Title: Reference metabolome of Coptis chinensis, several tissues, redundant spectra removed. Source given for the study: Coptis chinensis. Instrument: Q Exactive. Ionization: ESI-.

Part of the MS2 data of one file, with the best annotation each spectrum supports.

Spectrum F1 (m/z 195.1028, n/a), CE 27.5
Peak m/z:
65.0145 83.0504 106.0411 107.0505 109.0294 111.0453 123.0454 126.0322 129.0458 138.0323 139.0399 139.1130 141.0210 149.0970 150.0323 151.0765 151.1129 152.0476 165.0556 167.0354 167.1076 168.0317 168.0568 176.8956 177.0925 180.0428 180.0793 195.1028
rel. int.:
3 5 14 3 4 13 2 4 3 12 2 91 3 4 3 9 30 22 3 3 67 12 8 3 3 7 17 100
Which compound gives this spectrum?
Ion C11H15O3-, likely [M-H]- of C11H16O3; structure open.
Peak formulas, by exact mass: 83.0504 = C5H7O- loss of C6H8O2; 109.0294 = C6H5O2- loss of C5H10O; 111.0453 = C6H7O2- loss of C5H8O; 138.0323 = C7H6O3-•; 139.1130 = C9H15O- loss of C2O2; 149.0970 = C10H13O- loss of CH2O2; 151.0765 = C9H11O2- loss of C2H4O; 151.1129 = C10H15O- loss of CO2; 152.0476 = C8H8O3-•; 167.1076 = C10H15O2- loss of CO; 180.0793 = C10H12O3-•; 195.1028 = precursor

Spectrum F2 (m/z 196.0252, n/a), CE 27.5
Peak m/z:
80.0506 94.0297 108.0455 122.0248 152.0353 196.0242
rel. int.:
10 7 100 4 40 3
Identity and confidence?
Ion C8H6NO5-, likely [M-H]- of C8H7NO5; structure open.
Peak formulas, by exact mass: 80.0506 = C5H6N- loss of C3O5; 94.0297 = C5H4NO- loss of C3H2O4; 108.0455 = C6H6NO- loss of C2O4; 152.0353 = C7H6NO3- loss of CO2; 196.0242 = precursor

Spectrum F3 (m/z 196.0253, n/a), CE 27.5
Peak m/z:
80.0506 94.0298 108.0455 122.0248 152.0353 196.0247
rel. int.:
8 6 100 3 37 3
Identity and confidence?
Ion C8H6NO5-, likely [M-H]- of C8H7NO5; structure open.
Peak formulas, by exact mass: 80.0506 = C5H6N- loss of C3O5; 94.0298 = C5H4NO- loss of C3H2O4; 108.0455 = C6H6NO- loss of C2O4; 152.0353 = C7H6NO3- loss of CO2; 196.0247 = precursor

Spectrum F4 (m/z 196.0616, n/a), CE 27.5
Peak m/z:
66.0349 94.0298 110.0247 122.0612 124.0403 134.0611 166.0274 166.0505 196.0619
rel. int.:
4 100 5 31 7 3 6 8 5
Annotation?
Ion C9H10NO4-, likely [M-H]- of C9H11NO4; structure open.
Candidates for C9H11NO4 [M-H]-, with the chance of each: alapyridaine, CC(C(=O)[O-])[n+]1cc(O)ccc1CO (0.06); 2-[2-formyl-5-(hydroxymethyl)pyrrol-1-yl]propanoic acid, CC(C(=O)O)n1c(C=O)ccc1CO (in silico) (0.03); CCn1cc(C(=O)O)c(=O)cc1CO (in silico) (0.03); none of these (0.88)
Peak formulas, by exact mass: 66.0349 = C4H4N- loss of C5H6O4; 94.0298 = C5H4NO- loss of C4H6O3; 110.0247 = C5H4NO2- loss of C4H6O2; 122.0612 = C7H8NO- loss of C2H2O3; 124.0403 = C6H6NO2- loss of C3H4O2; 166.0505 = C8H8NO3- loss of CH2O; 196.0619 = precursor

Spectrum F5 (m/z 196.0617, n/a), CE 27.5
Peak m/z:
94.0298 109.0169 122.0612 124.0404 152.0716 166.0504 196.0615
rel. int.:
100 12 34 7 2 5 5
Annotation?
Ion C9H10NO4-, likely [M-H]- of C9H11NO4; structure open.
Candidates for C9H11NO4 [M-H]-, with the chance of each: alapyridaine, CC(C(=O)[O-])[n+]1cc(O)ccc1CO (0.06); 2-[2-formyl-5-(hydroxymethyl)pyrrol-1-yl]propanoic acid, CC(C(=O)O)n1c(C=O)ccc1CO (in silico) (0.03); CCn1cc(C(=O)O)c(=O)cc1CO (in silico) (0.03); none of these (0.88)
Peak formulas, by exact mass: 94.0298 = C5H4NO- loss of C4H6O3; 109.0169 = C5H3NO2-•; 122.0612 = C7H8NO- loss of C2H2O3; 124.0404 = C6H6NO2- loss of C3H4O2; 166.0504 = C8H8NO3- loss of CH2O; 196.0615 = precursor

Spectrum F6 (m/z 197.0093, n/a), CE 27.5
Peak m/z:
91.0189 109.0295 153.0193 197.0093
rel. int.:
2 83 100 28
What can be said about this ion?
Ion C8H5O6-, likely [M-H]- of C8H6O6; structure open. Class: Benzene and substituted derivatives.
Peak formulas, by exact mass: 109.0295 = C6H5O2- loss of C2O4; 153.0193 = C7H5O4- loss of CO2; 197.0093 = precursor

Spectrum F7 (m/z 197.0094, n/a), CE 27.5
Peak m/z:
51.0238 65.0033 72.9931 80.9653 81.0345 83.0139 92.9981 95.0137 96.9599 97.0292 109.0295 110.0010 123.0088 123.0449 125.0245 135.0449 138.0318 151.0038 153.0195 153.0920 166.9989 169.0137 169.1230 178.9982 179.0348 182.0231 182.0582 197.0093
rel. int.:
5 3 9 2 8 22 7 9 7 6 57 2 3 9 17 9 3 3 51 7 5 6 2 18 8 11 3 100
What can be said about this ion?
Ion C8H5O6-, likely [M-H]- of C8H6O6; structure open.
Peak formulas, by exact mass: 51.0238 = C4H3- loss of C4H2O6; 65.0033 = C4HO- loss of C4H4O5; 72.9931 = C2HO3- loss of C6H4O3; 81.0345 = C5H5O- loss of C3O5; 83.0139 = C4H3O2- loss of C4H2O4; 95.0137 = C5H3O2- loss of C3H2O4; 97.0292 = C5H5O2- loss of C3O4; 109.0295 = C6H5O2- loss of C2O4; 125.0245 = C6H5O3- loss of C2O3; 153.0195 = C7H5O4- loss of CO2; 169.0137 = C7H5O5- loss of CO; 197.0093 = precursor

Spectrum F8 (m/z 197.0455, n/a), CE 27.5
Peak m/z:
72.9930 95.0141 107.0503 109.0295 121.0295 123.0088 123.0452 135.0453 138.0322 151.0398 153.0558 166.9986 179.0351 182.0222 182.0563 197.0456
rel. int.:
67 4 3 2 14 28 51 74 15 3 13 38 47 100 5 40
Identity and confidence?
Composition C9H9O5-; not identified further. Class: Phenylpropanoic acids.
Peak formulas, by exact mass: 72.9930 = C2HO3- loss of C7H8O2; 121.0295 = C7H5O2- loss of C2H4O3; 123.0452 = C7H7O2- loss of C2H2O3; 135.0453 = C8H7O2- loss of CH2O3; 138.0322 = C7H6O3-•; 153.0558 = C8H9O3- loss of CO2; 179.0351 = C9H7O4- loss of H2O; 182.0222 = C8H6O5-•; 197.0456 = precursor
